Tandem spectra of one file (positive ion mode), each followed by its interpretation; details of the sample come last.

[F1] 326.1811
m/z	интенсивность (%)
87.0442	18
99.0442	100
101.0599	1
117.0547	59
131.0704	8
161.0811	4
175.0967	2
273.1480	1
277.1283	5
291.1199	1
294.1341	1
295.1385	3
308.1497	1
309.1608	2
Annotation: Likely formula C13H24O8 ([M+NH4]+, ion C13H28NO8+). Class: Carboxylic acids and derivatives. Elutes at 4.9 min.
Structure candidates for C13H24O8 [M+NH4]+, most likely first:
- COC(=O)CCOCCOCCOCCOCCC(=O)O, p=0.26
- COC(=O)CCOCCOCCOCCOCC(=O)OC, p=0.16
- other, p=0.58
Assigned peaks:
- 277.1283 C12H21O7+ (loss of CH7NO)
- 161.0811 C7H13O4+
- 131.0704 C6H11O3+
- 117.0547 C5H9O3+
- 99.0442 C5H7O2+
- 87.0442 C4H7O2+

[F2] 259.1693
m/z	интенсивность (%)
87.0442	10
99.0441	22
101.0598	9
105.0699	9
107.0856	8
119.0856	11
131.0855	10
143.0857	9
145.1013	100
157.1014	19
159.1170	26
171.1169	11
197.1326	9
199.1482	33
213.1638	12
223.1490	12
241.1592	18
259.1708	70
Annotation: The ion is C17H23O2+. Elutes at 5.0 min.
Assigned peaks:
- 259.1708 precursor
- 241.1592 C17H21O+ (loss of H2O)
- 223.1490 C17H19+ (loss of 2 H2O)
- 213.1638 C16H21+ (loss of CH2O2)
- 199.1482 C15H19+ (loss of C2H4O2)
- 197.1326 C15H17+ (loss of C2H6O2)
- 171.1169 C13H15+ (loss of C4H8O2)
- 159.1170 C12H15+
- 157.1014 C12H13+
- 143.0857 C11H11+
- 119.0856 C9H11+
- 107.0856 C8H11+
- 105.0699 C8H9+
- 101.0598 C5H9O2+
- 99.0441 C5H7O2+
- 87.0442 C4H7O2+

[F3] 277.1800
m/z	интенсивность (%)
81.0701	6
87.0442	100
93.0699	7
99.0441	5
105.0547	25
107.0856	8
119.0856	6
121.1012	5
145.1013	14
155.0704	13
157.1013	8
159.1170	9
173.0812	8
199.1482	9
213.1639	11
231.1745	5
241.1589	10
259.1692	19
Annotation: The ion is C17H25O3+. Elutes at 5.0 min.
Assigned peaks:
- 259.1692 C17H23O2+ (loss of H2O)
- 241.1589 C17H21O+ (loss of 2 H2O)
- 231.1745 C16H23O+ (loss of CH2O2)
- 213.1639 C16H21+ (loss of CH2O2 + H2O)
- 199.1482 C15H19+ (loss of C2H6O3)
- 159.1170 C12H15+
- 157.1013 C12H13+
- 155.0704 C8H11O3+
- 121.1012 C9H13+
- 119.0856 C9H11+
- 107.0856 C8H11+
- 105.0547 C4H9O3+
- 99.0441 C5H7O2+
- 93.0699 C7H9+
- 87.0442 C4H7O2+
- 81.0701 C6H9+

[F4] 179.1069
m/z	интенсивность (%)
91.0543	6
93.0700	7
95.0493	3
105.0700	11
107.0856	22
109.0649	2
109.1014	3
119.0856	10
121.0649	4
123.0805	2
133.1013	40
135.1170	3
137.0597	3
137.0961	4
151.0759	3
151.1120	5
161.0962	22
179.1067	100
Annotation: The ion is C11H15O2+. Elutes at 4.9 min.
Assigned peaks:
- 179.1067 precursor
- 161.0962 C11H13O+ (loss of H2O)
- 151.1120 C10H15O+ (loss of CO)
- 151.0759 C9H11O2+ (loss of C2H4)
- 137.0961 C9H13O+ (loss of C2H2O)
- 137.0597 C8H9O2+ (loss of C3H6)
- 135.1170 C10H15+ (loss of CO2)
- 133.1013 C10H13+ (loss of CH2O2)
- 123.0805 C8H11O+ (loss of C3H4O)
- 121.0649 C8H9O+ (loss of C3H6O)
- 119.0856 C9H11+ (loss of C2H4O2)
- 109.1014 C8H13+ (loss of C3H2O2)
- 109.0649 C7H9O+ (loss of C4H6O)
- 107.0856 C8H11+ (loss of C3H4O2)
- 105.0700 C8H9+ (loss of C3H6O2)
- 95.0493 C6H7O+ (loss of C5H8O)
- 93.0700 C7H9+ (loss of C4H6O2)
- 91.0543 C7H7+ (loss of C4H8O2)

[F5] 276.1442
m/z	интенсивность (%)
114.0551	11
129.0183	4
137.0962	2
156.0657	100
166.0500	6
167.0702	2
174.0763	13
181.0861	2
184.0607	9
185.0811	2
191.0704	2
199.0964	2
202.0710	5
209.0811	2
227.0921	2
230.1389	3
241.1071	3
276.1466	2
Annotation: Likely formula C12H21NO6 ([M+H]+, ion C12H22NO6+). Elutes at 4.9 min.
Assigned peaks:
- 276.1466 precursor
- 202.0710 C8H12NO5+ (loss of C4H10O)
- 174.0763 C7H12NO4+
- 156.0657 C7H10NO3+
- 129.0183 C5H5O4+
- 114.0551 C5H8NO2+

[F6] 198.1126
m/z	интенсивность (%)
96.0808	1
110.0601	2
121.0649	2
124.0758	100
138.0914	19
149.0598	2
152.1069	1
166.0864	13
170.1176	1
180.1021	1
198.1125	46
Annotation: Likely formula C10H15NO3 ([M+H]+, ion C10H16NO3+). Elutes at 5.0 min.
Assigned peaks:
- 198.1125 precursor
- 166.0864 C9H12NO2+ (loss of CH4O)
- 138.0914 C8H12NO+ (loss of C2H4O2)
- 124.0758 C7H10NO+ (loss of C3H6O2)

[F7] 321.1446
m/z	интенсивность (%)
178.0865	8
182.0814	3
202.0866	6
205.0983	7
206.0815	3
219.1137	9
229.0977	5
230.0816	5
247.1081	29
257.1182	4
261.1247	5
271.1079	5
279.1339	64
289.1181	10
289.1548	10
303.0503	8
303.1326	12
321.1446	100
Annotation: Likely formula C16H20N2O5 ([M+H]+, ion C16H21N2O5+). Elutes at 4.9 min.
Assigned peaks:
- 321.1446 precursor
- 289.1181 C15H17N2O4+ (loss of CH4O)
- 279.1339 C14H19N2O4+ (loss of C2H2O)
- 271.1079 C15H15N2O3+ (loss of CH6O2)
- 247.1081 C13H15N2O3+ (loss of C3H6O2)
- 230.0816 C13H12NO3+ (loss of C3H9NO2)
- 229.0977 C13H13N2O2+ (loss of C3H8O3)
- 219.1137 C12H15N2O2+
- 206.0815 C11H12NO3+
- 205.0983 C11H13N2O2+
- 202.0866 C12H12NO2+
- 182.0814 C9H12NO3+
- 178.0865 C10H12NO2+

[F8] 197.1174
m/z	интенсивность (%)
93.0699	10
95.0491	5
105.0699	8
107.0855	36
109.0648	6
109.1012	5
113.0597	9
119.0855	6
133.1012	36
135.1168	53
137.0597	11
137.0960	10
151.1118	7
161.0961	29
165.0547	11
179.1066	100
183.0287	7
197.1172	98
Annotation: [M+H]+ of Loliolide (C11H16O3); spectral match. CC1(C)CC(O)CC2(C)OC(=O)C=C12. Elutes at 4.9 min.
Assigned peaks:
- 197.1172 precursor
- 179.1066 C11H15O2+ (loss of H2O)
- 161.0961 C11H13O+ (loss of 2 H2O)
- 151.1118 C10H15O+ (loss of CH2O2)
- 137.0960 C9H13O+ (loss of C2H4O2)
- 137.0597 C8H9O2+ (loss of C3H8O)
- 135.1168 C10H15+ (loss of CH2O3)
- 133.1012 C10H13+ (loss of CH2O2 + H2O)
- 119.0855 C9H11+ (loss of C2H6O3)
- 113.0597 C6H9O2+ (loss of C5H8O)
- 109.1012 C8H13+ (loss of C3H4O3)
- 109.0648 C7H9O+ (loss of C4H8O2)
- 107.0855 C8H11+ (loss of C3H6O3)
- 105.0699 C8H9+ (loss of C3H8O3)
- 95.0491 C6H7O+
- 93.0699 C7H9+

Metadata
Source given for the study: environmental samples
MS platform: Q Exactive
Study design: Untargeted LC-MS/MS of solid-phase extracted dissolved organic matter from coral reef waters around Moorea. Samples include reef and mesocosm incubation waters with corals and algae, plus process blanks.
Sample: extract: solid-phase extraction (PPL); material: reef seawater dissolved organic matter (PPL extract); setting: coral reef, Moorea
Data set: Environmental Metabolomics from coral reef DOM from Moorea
